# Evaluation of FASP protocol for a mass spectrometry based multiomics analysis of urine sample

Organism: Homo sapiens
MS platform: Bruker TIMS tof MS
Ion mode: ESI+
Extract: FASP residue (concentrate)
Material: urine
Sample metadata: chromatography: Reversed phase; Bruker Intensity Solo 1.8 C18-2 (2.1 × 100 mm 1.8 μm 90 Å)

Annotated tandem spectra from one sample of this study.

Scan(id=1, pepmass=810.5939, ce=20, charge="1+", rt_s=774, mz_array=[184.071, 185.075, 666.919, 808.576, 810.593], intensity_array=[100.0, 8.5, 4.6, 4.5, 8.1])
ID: PC 38:4, C46H84NO8P, [M+H]+; phosphatidylcholine by its class-specific fragments. Only the total of carbons and double bonds is known.
Peak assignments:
184.071 = C5H15NO4P+
810.593 = precursor

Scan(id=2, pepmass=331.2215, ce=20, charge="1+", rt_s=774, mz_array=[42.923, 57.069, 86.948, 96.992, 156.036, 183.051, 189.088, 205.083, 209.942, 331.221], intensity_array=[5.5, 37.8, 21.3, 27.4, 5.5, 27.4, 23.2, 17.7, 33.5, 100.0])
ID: No annotation.

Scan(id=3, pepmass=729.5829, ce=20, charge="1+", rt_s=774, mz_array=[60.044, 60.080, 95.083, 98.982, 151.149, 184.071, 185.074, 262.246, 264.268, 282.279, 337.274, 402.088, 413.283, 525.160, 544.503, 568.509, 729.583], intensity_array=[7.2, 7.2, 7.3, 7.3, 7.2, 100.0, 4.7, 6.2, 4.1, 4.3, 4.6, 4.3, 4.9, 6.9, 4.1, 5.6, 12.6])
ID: Level 3: SM 36:2;O2 | C41H81N2O6P | [M+H]+. Only the total of carbons and double bonds is known.
Peak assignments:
60.044 = C2H6NO+
60.080 = C3H10N+
729.583 = precursor

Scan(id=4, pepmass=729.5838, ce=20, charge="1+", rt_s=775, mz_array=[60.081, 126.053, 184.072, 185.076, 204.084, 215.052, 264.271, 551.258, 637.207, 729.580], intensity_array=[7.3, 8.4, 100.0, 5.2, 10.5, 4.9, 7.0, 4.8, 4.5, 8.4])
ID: Fragments are those of a sphingomyelin. Mass fits SM 36:2;O2, C41H81N2O6P, as [M+H]+.
Peak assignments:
60.081 = C3H10N+
126.053 = C6H8NO2+
184.072 = C5H15NO4P+
729.580 = precursor

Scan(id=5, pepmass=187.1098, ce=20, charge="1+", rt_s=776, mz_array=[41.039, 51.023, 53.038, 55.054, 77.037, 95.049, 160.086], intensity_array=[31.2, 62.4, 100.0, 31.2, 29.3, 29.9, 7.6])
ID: Composition C13H15O+; not identified further. Estimated probability 0.95.
Peak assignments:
41.039 = C3H5+
51.023 = C4H3+
53.038 = C4H5+
55.054 = C4H7+
77.037 = C6H5+
95.049 = C6H7O+ loss of C7H8

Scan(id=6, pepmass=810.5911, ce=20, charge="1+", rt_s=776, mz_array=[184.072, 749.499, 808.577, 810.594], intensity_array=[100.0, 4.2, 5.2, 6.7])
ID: [M+H]+ of PC 38:4, C46H84NO8P. Estimated probability 0.93.
Peak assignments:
184.072 = C5H15NO4P+
810.594 = precursor

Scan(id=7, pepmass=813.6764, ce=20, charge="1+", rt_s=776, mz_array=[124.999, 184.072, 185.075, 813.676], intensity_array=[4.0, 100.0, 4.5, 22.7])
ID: [M+H]+ of SM 42:2;O2, C47H93N2O6P (rule-based lipid annotation). Sum composition; the individual chains are not resolved.
Peak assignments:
124.999 = C2H6O4P+
184.072 = C5H15NO4P+
813.676 = precursor

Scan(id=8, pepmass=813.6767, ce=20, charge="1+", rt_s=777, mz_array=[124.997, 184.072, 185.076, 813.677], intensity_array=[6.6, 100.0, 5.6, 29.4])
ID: [M+H]+ of SM 42:2;O2, C47H93N2O6P (rule-based lipid annotation).
Peak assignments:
124.997 = C4HN2O3+
184.072 = C5H15NO4P+
813.677 = precursor

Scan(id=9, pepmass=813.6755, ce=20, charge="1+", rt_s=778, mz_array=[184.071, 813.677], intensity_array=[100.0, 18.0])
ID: [M+H]+ of SM 42:2;O2, C47H93N2O6P (rule-based lipid annotation).
Peak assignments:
184.071 = C5H15NO4P+
813.677 = precursor

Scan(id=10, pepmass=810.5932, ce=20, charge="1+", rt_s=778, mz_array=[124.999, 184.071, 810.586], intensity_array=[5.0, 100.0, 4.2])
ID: Lipid: PC 38:4 (C46H84NO8P, [M+H]+).
Peak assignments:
124.999 = C2H6O4P+
184.071 = C5H15NO4P+
810.586 = precursor

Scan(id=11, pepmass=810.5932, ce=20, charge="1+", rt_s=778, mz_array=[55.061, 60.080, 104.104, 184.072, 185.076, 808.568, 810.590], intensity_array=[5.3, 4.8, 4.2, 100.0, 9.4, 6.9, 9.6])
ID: Lipid: PC 38:4 (C46H84NO8P, [M+H]+).
Peak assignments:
60.080 = C3H10N+
184.072 = C5H15NO4P+
810.590 = precursor

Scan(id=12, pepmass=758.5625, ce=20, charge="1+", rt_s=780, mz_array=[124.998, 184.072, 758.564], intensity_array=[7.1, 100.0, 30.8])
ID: Fragments are those of a phosphatidylcholine. Mass fits PC 34:2, C42H80NO8P, as [M+H]+. Sum composition; the individual chains are not resolved.
Peak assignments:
184.072 = C5H15NO4P+
758.564 = precursor

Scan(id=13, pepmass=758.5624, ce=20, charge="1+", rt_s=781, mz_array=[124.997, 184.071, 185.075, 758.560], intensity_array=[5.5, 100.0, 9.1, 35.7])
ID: [M+H]+ of PC 34:2, C42H80NO8P (rule-based lipid annotation).
Peak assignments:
184.071 = C5H15NO4P+
758.560 = precursor

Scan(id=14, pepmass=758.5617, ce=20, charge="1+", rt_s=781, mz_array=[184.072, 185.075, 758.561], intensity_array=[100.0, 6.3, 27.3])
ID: PC 34:2, C42H80NO8P, [M+H]+; phosphatidylcholine by its class-specific fragments.
Peak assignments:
184.072 = C5H15NO4P+
758.561 = precursor

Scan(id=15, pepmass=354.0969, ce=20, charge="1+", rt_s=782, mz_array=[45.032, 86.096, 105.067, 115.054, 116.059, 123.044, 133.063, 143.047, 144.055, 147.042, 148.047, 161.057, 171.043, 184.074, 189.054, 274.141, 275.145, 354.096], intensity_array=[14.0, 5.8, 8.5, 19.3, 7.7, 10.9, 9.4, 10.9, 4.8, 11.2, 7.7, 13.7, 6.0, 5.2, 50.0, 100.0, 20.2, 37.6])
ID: Ion C16H20NO6S+, likely [M+H]+ of C16H19NO6S; structure open. Estimated probability 0.92.
Peak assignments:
45.032 = C2H5O+
86.096 = C5H12N+
115.054 = C9H7+
123.044 = C7H7O2+
133.063 = C9H9O+
147.042 = C9H7O2+
171.043 = C11H7O2+
184.074 = C12H10NO+
189.054 = C11H9O3+
274.141 = C16H20NO3+ loss of SO3
354.096 = precursor
Candidates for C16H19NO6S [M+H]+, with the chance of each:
O=C(C=CC=Cc1ccc(O)c(OS(=O)(=O)O)c1)N1CCCCC1 (in silico), p=7%
O=C(C=CC=Cc1ccc(OS(=O)(=O)O)c(O)c1)N1CCCCC1 (in silico), p=4%
something else, p=89%

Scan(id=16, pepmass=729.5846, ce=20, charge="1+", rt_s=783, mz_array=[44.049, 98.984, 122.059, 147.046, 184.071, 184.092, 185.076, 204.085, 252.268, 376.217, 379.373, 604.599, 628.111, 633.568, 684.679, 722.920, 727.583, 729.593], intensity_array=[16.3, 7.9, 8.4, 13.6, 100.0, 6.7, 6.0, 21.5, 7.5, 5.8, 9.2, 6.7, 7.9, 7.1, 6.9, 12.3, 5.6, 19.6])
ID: [M+H]+ of SM 36:2;O2, C41H81N2O6P (rule-based lipid annotation).
Peak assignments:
44.049 = C2H6N+
98.984 = H4O4P+
122.059 = C7H8NO+
184.071 = C5H15NO4P+
604.599 = C40H78NO2+
729.593 = precursor

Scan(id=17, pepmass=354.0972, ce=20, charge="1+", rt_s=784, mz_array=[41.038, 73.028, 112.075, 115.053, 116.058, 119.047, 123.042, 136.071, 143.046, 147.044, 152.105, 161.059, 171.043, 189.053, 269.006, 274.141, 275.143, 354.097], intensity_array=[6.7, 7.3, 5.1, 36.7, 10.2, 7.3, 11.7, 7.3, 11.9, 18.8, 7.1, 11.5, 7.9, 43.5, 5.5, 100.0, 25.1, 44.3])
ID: Ion C16H20NO6S+, likely [M+H]+ of C16H19NO6S; structure open. Estimated probability 0.91.
Peak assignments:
41.038 = C3H5+
73.028 = C3H5O2+
112.075 = C6H10NO+
115.053 = C9H7+
147.044 = C9H7O2+
161.059 = C10H9O2+
171.043 = C11H7O2+
189.053 = C11H9O3+
274.141 = C16H20NO3+ loss of SO3
354.097 = precursor

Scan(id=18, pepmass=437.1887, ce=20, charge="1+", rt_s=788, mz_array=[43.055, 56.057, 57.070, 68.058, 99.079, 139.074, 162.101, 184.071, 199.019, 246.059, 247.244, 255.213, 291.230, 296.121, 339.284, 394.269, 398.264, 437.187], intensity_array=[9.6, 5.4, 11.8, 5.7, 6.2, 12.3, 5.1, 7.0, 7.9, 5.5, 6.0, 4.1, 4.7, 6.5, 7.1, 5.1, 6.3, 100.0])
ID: No annotation.

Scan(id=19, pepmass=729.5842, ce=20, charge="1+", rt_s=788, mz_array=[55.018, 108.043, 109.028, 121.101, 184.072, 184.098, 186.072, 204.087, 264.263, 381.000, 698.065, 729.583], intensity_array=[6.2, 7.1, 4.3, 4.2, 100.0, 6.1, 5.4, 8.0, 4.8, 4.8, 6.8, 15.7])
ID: [M+H]+ of SM 36:2;O2, C41H81N2O6P (rule-based lipid annotation).
Peak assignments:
55.018 = C3H3O+
109.028 = C6H5O2+
121.101 = C9H13+
184.072 = C5H15NO4P+
729.583 = precursor

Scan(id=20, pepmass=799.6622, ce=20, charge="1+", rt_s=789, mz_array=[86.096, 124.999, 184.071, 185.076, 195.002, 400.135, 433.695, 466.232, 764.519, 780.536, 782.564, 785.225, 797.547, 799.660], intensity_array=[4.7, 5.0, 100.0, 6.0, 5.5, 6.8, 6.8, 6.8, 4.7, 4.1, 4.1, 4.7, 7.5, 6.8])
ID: Fragments are those of a sphingomyelin. Mass fits SM 41:2;O2, C46H91N2O6P, as [M+H]+. Sum composition; the individual chains are not resolved.
Peak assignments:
86.096 = C5H12N+
124.999 = C2H6O4P+
184.071 = C5H15NO4P+
799.660 = precursor
